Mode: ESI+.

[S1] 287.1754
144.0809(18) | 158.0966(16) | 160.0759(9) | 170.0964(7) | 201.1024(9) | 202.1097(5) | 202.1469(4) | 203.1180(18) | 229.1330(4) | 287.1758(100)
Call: C17H23N2O2+; most likely C17H22N2O2 as [M+H]+. No structure assigned. Confidence 0.83. CE 27.5.
Peaks:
144.0809 = C10H10N+
158.0966 = C11H12N+
160.0759 = C10H10NO+
170.0964 = C12H12N+
201.1024 = C12H13N2O+
202.1097 = C12H14N2O+•
202.1469 = C13H18N2+•
203.1180 = C12H15N2O+
287.1758 = C17H23N2O2+ precursor

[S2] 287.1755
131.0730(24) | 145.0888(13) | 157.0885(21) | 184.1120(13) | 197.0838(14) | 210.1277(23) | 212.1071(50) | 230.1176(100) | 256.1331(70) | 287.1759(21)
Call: C17H23N2O2+; most likely C17H22N2O2 as [M+H]+. No structure assigned. Confidence 0.99. CE 27.5.
Candidates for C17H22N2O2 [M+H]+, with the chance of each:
CC(=CCC12CCN(C)C1N(C)c1ccccc12)C(=O)O (in silico): 14%
something else: 86%
Peaks:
131.0730 = C9H9N+•
145.0888 = C10H11N+•
157.0885 = C11H11N+•
184.1120 = C13H14N+
197.0838 = C13H11NO+•
210.1277 = C15H16N+
212.1071 = C14H14NO+
230.1176 = C14H16NO2+
256.1331 = C16H18NO2+
287.1759 = C17H23N2O2+ precursor

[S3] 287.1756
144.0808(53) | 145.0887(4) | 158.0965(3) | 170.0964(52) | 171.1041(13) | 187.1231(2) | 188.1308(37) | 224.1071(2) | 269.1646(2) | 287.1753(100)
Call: C17H23N2O2+; most likely C17H22N2O2 as [M+H]+. No structure assigned. Likely class: Indoles and derivatives. Confidence 0.97. CE 27.5.
Peaks:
144.0808 = C10H10N+
158.0965 = C11H12N+
170.0964 = C12H12N+
171.1041 = C12H13N+•
187.1231 = C12H15N2+
188.1308 = C12H16N2+•
224.1071 = C15H14NO+
269.1646 = C17H21N2O+
287.1753 = C17H23N2O2+ precursor

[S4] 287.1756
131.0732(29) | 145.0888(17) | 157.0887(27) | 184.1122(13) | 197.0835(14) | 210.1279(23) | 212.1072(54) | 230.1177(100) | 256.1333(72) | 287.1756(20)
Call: C17H23N2O2+; most likely C17H22N2O2 as [M+H]+. No structure assigned. Confidence 0.99. CE 27.5.
Candidates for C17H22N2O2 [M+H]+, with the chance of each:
CC(=CCC12CCN(C)C1N(C)c1ccccc12)C(=O)O (in silico): 14%
something else: 86%
Peaks:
131.0732 = C9H9N+•
145.0888 = C10H11N+•
157.0887 = C11H11N+•
184.1122 = C13H14N+
197.0835 = C13H11NO+•
210.1279 = C15H16N+
212.1072 = C14H14NO+
230.1177 = C14H16NO2+
256.1333 = C16H18NO2+
287.1756 = C17H23N2O2+ precursor

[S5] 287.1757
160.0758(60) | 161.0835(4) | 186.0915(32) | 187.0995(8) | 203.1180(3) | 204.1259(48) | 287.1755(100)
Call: C17H23N2O2+; most likely C17H22N2O2 as [M+H]+. No structure assigned. Likely class: Indoles and derivatives. Confidence 0.79. CE 27.5.
Peaks:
160.0758 = C10H10NO+
186.0915 = C12H12NO+
187.0995 = C12H13NO+•
203.1180 = C12H15N2O+
204.1259 = C12H16N2O+•
287.1755 = C17H23N2O2+ precursor

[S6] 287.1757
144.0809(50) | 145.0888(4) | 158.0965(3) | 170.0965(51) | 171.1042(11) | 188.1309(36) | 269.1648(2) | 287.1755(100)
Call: C17H23N2O2+; most likely C17H22N2O2 as [M+H]+. No structure assigned. Likely class: Indoles and derivatives. Confidence 0.97. CE 27.5.
Peaks:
144.0809 = C10H10N+
158.0965 = C11H12N+
170.0965 = C12H12N+
171.1042 = C12H13N+•
188.1309 = C12H16N2+•
269.1648 = C17H21N2O+
287.1755 = C17H23N2O2+ precursor

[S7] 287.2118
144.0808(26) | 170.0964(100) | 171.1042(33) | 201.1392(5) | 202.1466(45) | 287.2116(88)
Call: Composition C18H27N2O+; not identified further. Likely class: Indoles and derivatives. Confidence 0.99. CE 27.5.
Peaks:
144.0808 = C10H10N+
170.0964 = C12H12N+
171.1042 = C12H13N+•
201.1392 = C13H17N2+
202.1466 = C13H18N2+•
287.2116 = C18H27N2O+ precursor

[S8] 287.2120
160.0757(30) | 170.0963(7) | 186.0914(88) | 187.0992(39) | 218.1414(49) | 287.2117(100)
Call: Composition C18H27N2O+; not identified further. Confidence 0.97. CE 27.5.
Peaks:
160.0757 = C10H10NO+
170.0963 = C12H12N+
186.0914 = C12H12NO+
187.0992 = C12H13NO+•
218.1414 = C13H18N2O+•
287.2117 = C18H27N2O+ precursor

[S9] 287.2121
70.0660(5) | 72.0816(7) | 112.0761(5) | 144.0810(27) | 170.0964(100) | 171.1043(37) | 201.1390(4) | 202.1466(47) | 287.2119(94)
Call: Composition C18H27N2O+; not identified further. Likely class: Indoles and derivatives. Confidence 0.99. CE 27.5.
Peaks:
70.0660 = C4H8N+
72.0816 = C4H10N+
112.0761 = C6H10NO+
144.0810 = C10H10N+
170.0964 = C12H12N+
171.1043 = C12H13N+•
201.1390 = C13H17N2+
202.1466 = C13H18N2+•
287.2119 = C18H27N2O+ precursor

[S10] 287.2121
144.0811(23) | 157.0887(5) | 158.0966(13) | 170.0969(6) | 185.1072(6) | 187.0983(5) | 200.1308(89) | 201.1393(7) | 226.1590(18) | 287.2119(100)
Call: C18H27N2O+; most likely C18H26N2O as [M+H]+. No structure assigned. Likely class: Indoles and derivatives. Confidence 0.97. CE 27.5.
Peaks:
144.0811 = C10H10N+
158.0966 = C11H12N+
170.0969 = C12H12N+
185.1072 = C12H13N2+
200.1308 = C13H16N2+•
201.1393 = C13H17N2+
226.1590 = C16H20N+
287.2119 = C18H27N2O+ precursor

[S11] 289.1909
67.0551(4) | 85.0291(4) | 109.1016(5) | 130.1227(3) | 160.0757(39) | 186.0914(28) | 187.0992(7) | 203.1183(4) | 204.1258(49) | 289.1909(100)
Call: C17H25N2O2+; most likely C17H24N2O2 as [M+H]+. No structure assigned. Confidence 0.87. CE 27.5.
Peaks:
67.0551 = C5H7+
85.0291 = C4H5O2+
109.1016 = C8H13+
130.1227 = C7H16NO+
160.0757 = C10H10NO+
186.0914 = C12H12NO+
187.0992 = C12H13NO+•
203.1183 = C12H15N2O+
204.1258 = C12H16N2O+•
289.1909 = C17H25N2O2+ precursor

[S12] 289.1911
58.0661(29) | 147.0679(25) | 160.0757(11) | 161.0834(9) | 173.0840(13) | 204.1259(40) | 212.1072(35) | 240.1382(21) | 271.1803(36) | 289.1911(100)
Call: C17H25N2O2+; most likely C17H24N2O2 as [M+H]+. No structure assigned. Confidence 0.94. CE 27.5.
Peaks:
58.0661 = C3H8N+
147.0679 = C9H9NO+•
160.0757 = C10H10NO+
161.0834 = C10H11NO+•
173.0840 = C11H11NO+•
204.1259 = C12H16N2O+•
212.1072 = C14H14NO+
240.1382 = C16H18NO+
271.1803 = C17H23N2O+
289.1911 = C17H25N2O2+ precursor

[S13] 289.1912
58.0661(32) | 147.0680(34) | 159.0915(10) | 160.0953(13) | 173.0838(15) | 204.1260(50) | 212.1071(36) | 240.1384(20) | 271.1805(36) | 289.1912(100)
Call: C17H25N2O2+; most likely C17H24N2O2 as [M+H]+. No structure assigned. Confidence 0.94. CE 27.5.
Peaks:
58.0661 = C3H8N+
147.0680 = C9H9NO+•
159.0915 = C10H11N2+
173.0838 = C11H11NO+•
204.1260 = C12H16N2O+•
212.1071 = C14H14NO+
240.1384 = C16H18NO+
271.1805 = C17H23N2O+
289.1912 = C17H25N2O2+ precursor

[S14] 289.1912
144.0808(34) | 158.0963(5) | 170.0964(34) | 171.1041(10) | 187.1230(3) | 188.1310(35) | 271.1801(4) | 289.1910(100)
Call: C17H25N2O2+; most likely C17H24N2O2 as [M+H]+. No structure assigned. Likely class: Indoles and derivatives. Confidence 0.94. CE 27.5.
Peaks:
144.0808 = C10H10N+
158.0963 = C11H12N+
170.0964 = C12H12N+
171.1041 = C12H13N+•
187.1230 = C12H15N2+
188.1310 = C12H16N2+•
271.1801 = C17H23N2O+
289.1910 = C17H25N2O2+ precursor

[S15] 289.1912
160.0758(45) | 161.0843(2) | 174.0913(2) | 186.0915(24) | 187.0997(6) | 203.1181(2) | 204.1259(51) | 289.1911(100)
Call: C17H25N2O2+; most likely C17H24N2O2 as [M+H]+. No structure assigned. Confidence 0.89. CE 27.5.
Peaks:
160.0758 = C10H10NO+
174.0913 = C11H12NO+
186.0915 = C12H12NO+
187.0997 = C12H13NO+•
203.1181 = C12H15N2O+
204.1259 = C12H16N2O+•
289.1911 = C17H25N2O2+ precursor

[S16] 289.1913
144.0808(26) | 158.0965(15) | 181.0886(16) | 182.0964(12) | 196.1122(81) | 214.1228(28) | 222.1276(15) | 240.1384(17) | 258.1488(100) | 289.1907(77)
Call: C17H25N2O2+; most likely C17H24N2O2 as [M+H]+. No structure assigned. Confidence 0.81. CE 27.5.
Candidates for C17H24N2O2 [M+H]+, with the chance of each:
CN1CCC2(CC=C(CO)CO)c3ccccc3N(C)C12 (in silico): 4%
CC(=CC(O)C12CCN(C)C1N(C)c1ccccc12)CO (in silico): 4%
CC1CC23c4cccnc4CC(O)(C1O)C2CCCN3C (in silico): 3%
something else: 89%
Peaks:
144.0808 = C10H10N+
158.0965 = C11H12N+
196.1122 = C14H14N+
214.1228 = C14H16NO+
222.1276 = C16H16N+
240.1384 = C16H18NO+
258.1488 = C16H20NO2+
289.1907 = C17H25N2O2+ precursor

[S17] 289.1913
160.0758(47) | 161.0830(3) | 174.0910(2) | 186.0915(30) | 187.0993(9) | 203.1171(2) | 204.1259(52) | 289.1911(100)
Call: C17H25N2O2+; most likely C17H24N2O2 as [M+H]+. No structure assigned. Confidence 0.89. CE 27.5.
Peaks:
160.0758 = C10H10NO+
174.0910 = C11H12NO+
186.0915 = C12H12NO+
187.0993 = C12H13NO+•
204.1259 = C12H16N2O+•
289.1911 = C17H25N2O2+ precursor

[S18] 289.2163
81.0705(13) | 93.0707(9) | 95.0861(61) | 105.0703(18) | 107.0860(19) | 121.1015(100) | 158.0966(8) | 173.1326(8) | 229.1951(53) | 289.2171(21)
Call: Composition C19H29O2+; not identified further. Confidence 1.00. CE 27.5.
Peaks:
81.0705 = C6H9+
93.0707 = C7H9+
95.0861 = C7H11+
105.0703 = C8H9+
107.0860 = C8H11+
121.1015 = C9H13+
173.1326 = C13H17+
229.1951 = C17H25+
289.2171 = C19H29O2+ precursor

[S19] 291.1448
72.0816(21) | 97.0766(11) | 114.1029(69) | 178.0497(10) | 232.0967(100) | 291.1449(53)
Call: C14H19N4O3+; most likely C14H18N4O3 as [M+H]+. No structure assigned. Confidence 0.92. CE 27.5.
Peaks:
72.0816 = C4H10N+
97.0766 = C5H9N2+
114.1029 = C5H12N3+
178.0497 = C9H8NO3+
232.0967 = C13H14NO3+
291.1449 = C14H19N4O3+ precursor

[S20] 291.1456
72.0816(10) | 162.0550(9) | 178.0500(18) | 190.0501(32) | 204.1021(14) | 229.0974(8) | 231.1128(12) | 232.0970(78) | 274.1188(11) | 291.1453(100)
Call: C14H19N4O3+; most likely C14H18N4O3 as [M+H]+. No structure assigned. Confidence 0.92. CE 27.5.
Peaks:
72.0816 = C4H10N+
162.0550 = C9H8NO2+
178.0500 = C9H8NO3+
190.0501 = C10H8NO3+
204.1021 = C12H14NO2+
229.0974 = C13H13N2O2+
231.1128 = C13H15N2O2+
232.0970 = C13H14NO3+
274.1188 = C14H16N3O3+
291.1453 = C14H19N4O3+ precursor

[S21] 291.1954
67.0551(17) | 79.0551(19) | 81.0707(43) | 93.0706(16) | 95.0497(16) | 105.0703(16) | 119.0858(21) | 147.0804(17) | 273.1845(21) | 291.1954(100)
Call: Composition C18H27O3+; not identified further. Confidence 1.00. CE 27.5.
Peaks:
67.0551 = C5H7+
79.0551 = C6H7+
81.0707 = C6H9+
93.0706 = C7H9+
95.0497 = C6H7O+
105.0703 = C8H9+
119.0858 = C9H11+
147.0804 = C10H11O+
273.1845 = C18H25O2+
291.1954 = C18H27O3+ precursor

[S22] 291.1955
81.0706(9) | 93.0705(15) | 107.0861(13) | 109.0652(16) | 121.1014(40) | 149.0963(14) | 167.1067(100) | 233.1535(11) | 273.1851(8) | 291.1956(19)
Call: Composition C18H27O3+; not identified further. Confidence 1.00. CE 27.5.
Peaks:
81.0706 = C6H9+
93.0705 = C7H9+
107.0861 = C8H11+
109.0652 = C7H9O+
121.1014 = C9H13+
149.0963 = C10H13O+
167.1067 = C10H15O2+
233.1535 = C15H21O2+
273.1851 = C18H25O2+
291.1956 = C18H27O3+ precursor

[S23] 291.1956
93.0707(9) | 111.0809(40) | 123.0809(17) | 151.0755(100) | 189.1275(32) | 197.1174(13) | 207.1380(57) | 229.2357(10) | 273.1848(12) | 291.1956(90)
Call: Composition C18H27O3+; not identified further. Confidence 0.99. CE 27.5.
Peaks:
93.0707 = C7H9+
111.0809 = C7H11O+
123.0809 = C8H11O+
151.0755 = C9H11O2+
189.1275 = C13H17O+
197.1174 = C11H17O3+
207.1380 = C13H19O2+
273.1848 = C18H25O2+
291.1956 = C18H27O3+ precursor

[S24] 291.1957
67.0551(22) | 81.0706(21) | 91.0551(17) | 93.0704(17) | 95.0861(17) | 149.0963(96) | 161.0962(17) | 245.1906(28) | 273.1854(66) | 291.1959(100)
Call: Composition C18H27O3+; not identified further. Confidence 1.00. CE 27.5.
Peaks:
67.0551 = C5H7+
81.0706 = C6H9+
91.0551 = C7H7+
93.0704 = C7H9+
95.0861 = C7H11+
149.0963 = C10H13O+
161.0962 = C11H13O+
245.1906 = C17H25O+
273.1854 = C18H25O2+
291.1959 = C18H27O3+ precursor

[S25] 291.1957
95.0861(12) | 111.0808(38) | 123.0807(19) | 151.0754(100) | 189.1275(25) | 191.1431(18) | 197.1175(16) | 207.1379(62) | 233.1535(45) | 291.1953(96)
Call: Composition C18H27O3+; not identified further. Confidence 0.99. CE 27.5.
Peaks:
95.0861 = C7H11+
111.0808 = C7H11O+
123.0807 = C8H11O+
151.0754 = C9H11O2+
189.1275 = C13H17O+
191.1431 = C13H19O+
197.1175 = C11H17O3+
207.1379 = C13H19O2+
233.1535 = C15H21O2+
291.1953 = C18H27O3+ precursor

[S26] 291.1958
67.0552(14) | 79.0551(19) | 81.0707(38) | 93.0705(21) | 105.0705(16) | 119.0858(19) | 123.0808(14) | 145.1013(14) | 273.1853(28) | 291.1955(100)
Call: Composition C18H27O3+; not identified further. Confidence 1.00. CE 27.5.
Peaks:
67.0552 = C5H7+
79.0551 = C6H7+
81.0707 = C6H9+
93.0705 = C7H9+
105.0705 = C8H9+
119.0858 = C9H11+
123.0808 = C8H11O+
145.1013 = C11H13+
273.1853 = C18H25O2+
291.1955 = C18H27O3+ precursor

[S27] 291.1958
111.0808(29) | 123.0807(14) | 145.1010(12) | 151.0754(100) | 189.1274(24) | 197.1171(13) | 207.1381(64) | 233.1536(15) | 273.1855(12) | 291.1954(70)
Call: Composition C18H27O3+; not identified further. Confidence 0.99. CE 27.5.
Peaks:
111.0808 = C7H11O+
123.0807 = C8H11O+
145.1010 = C11H13+
151.0754 = C9H11O2+
189.1274 = C13H17O+
197.1171 = C11H17O3+
207.1381 = C13H19O2+
233.1536 = C15H21O2+
273.1855 = C18H25O2+
291.1954 = C18H27O3+ precursor

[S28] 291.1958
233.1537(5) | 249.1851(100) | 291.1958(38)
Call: Composition C18H27O3+; not identified further. Confidence 1.00. CE 27.5.
Peaks:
233.1537 = C15H21O2+
249.1851 = C16H25O2+
291.1958 = C18H27O3+ precursor

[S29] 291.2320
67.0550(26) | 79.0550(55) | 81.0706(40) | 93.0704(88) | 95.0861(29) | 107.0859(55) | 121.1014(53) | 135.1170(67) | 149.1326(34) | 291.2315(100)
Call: Composition C19H31O2+; not identified further. Likely class: Fatty Acyls. Confidence 1.00. CE 27.5.
Peaks:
67.0550 = C5H7+
79.0550 = C6H7+
81.0706 = C6H9+
93.0704 = C7H9+
95.0861 = C7H11+
107.0859 = C8H11+
121.1014 = C9H13+
135.1170 = C10H15+
149.1326 = C11H17+
291.2315 = C19H31O2+ precursor

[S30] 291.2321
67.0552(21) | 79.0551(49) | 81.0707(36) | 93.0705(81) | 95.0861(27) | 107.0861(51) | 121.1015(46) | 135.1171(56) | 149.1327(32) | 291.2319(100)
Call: Composition C19H31O2+; not identified further. Likely class: Fatty Acyls. Confidence 1.00. CE 27.5.
Peaks:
67.0552 = C5H7+
79.0551 = C6H7+
81.0707 = C6H9+
93.0705 = C7H9+
95.0861 = C7H11+
107.0861 = C8H11+
121.1015 = C9H13+
135.1171 = C10H15+
149.1327 = C11H17+
291.2319 = C19H31O2+ precursor

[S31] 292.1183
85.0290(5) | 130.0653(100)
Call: Composition C15H18NO5+; not identified further. Confidence 0.99. CE 27.5.
Candidates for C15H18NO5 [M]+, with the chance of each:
2-(hydroxymethyl)-6-isoquinolin-2-ium-2-yloxane-3,4,5-triol, OCC1OC([n+]2ccc3ccccc3c2)C(O)C(O)C1O: 21%
OCC1OC([n+]2cccc3ccccc32)C(O)C(O)C1O (in silico): 3%
something else: 76%
Peaks:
85.0290 = C4H5O2+
130.0653 = C9H8N+

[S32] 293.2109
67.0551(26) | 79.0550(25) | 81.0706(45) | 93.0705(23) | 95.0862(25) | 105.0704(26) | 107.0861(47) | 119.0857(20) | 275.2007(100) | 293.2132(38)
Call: C18H29O3+; most likely C18H28O3 as [M+H]+. No structure assigned. Likely class: Fatty Acyls. Confidence 0.81. CE 27.5.
Peaks:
67.0551 = C5H7+
79.0550 = C6H7+
81.0706 = C6H9+
93.0705 = C7H9+
95.0862 = C7H11+
105.0704 = C8H9+
107.0861 = C8H11+
119.0857 = C9H11+
275.2007 = C18H27O2+
293.2132 = C18H29O3+ precursor

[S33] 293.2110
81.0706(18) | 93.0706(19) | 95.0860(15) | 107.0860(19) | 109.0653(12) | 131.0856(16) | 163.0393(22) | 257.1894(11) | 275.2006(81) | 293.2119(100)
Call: Composition C18H29O3+; not identified further. Confidence 0.99. CE 27.5.
Peaks:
81.0706 = C6H9+
93.0706 = C7H9+
95.0860 = C7H11+
107.0860 = C8H11+
109.0653 = C7H9O+
131.0856 = C10H11+
275.2006 = C18H27O2+
293.2119 = C18H29O3+ precursor

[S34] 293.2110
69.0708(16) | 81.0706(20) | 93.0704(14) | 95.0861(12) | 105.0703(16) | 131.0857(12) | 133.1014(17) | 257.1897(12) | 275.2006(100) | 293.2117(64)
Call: C18H29O3+; most likely C18H28O3 as [M+H]+. No structure assigned. Confidence 0.83. CE 27.5.
Candidates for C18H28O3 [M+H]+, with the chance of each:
10-OPDA, CCC=CCC1C=CC(=O)C1CCCCCCCC(=O)O: 11%
8-[3-oxo-2-[(E)-pent-2-enyl]cyclopenten-1-yl]octanoic acid, CCC=CCC1=C(CCCCCCCC(=O)O)CCC1=O: 11%
something else: 78%
Peaks:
69.0708 = C5H9+
81.0706 = C6H9+
93.0704 = C7H9+
95.0861 = C7H11+
105.0703 = C8H9+
131.0857 = C10H11+
133.1014 = C10H13+
257.1897 = C18H25O+
275.2006 = C18H27O2+
293.2117 = C18H29O3+ precursor

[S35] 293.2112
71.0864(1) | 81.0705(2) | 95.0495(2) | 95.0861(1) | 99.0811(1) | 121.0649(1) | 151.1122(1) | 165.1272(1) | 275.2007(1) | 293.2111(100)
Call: Composition C18H29O3+; not identified further. Confidence 1.00. CE 27.5.
Peaks:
71.0864 = C5H11+
81.0705 = C6H9+
95.0495 = C6H7O+
95.0861 = C7H11+
99.0811 = C6H11O+
121.0649 = C8H9O+
151.1122 = C10H15O+
165.1272 = C11H17O+
275.2007 = C18H27O2+
293.2111 = C18H29O3+ precursor

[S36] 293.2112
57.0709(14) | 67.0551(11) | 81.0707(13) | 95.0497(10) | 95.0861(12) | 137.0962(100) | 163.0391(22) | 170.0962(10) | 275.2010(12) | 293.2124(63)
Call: Composition C18H29O3+; not identified further. Confidence 1.00. CE 27.5.
Peaks:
57.0709 = C4H9+
67.0551 = C5H7+
81.0707 = C6H9+
95.0497 = C6H7O+
95.0861 = C7H11+
137.0962 = C9H13O+
275.2010 = C18H27O2+
293.2124 = C18H29O3+ precursor

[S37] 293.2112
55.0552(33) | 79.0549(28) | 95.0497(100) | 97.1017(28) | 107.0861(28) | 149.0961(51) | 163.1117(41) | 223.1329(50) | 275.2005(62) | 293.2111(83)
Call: Composition C18H29O3+; not identified further. Confidence 1.00. CE 27.5.
Peaks:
55.0552 = C4H7+
79.0549 = C6H7+
95.0497 = C6H7O+
97.1017 = C7H13+
107.0861 = C8H11+
149.0961 = C10H13O+
163.1117 = C11H15O+
223.1329 = C13H19O3+
275.2005 = C18H27O2+
293.2111 = C18H29O3+ precursor

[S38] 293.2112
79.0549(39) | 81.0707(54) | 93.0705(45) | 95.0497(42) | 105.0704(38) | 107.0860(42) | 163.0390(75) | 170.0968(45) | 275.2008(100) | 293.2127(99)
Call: Composition C18H29O3+; not identified further. Likely class: Fatty Acyls. Confidence 0.99. CE 27.5.
Candidates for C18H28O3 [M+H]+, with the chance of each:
FA 18:4+1O, CCC=CCC1C(=O)C=CC1CCCCCCCC(=O)O: 6%
something else: 94%
Peaks:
79.0549 = C6H7+
81.0707 = C6H9+
93.0705 = C7H9+
95.0497 = C6H7O+
105.0704 = C8H9+
107.0860 = C8H11+
275.2008 = C18H27O2+
293.2127 = C18H29O3+ precursor

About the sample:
Study organism: Selaginella moellendorffii
MS platform: Q Exactive
Project: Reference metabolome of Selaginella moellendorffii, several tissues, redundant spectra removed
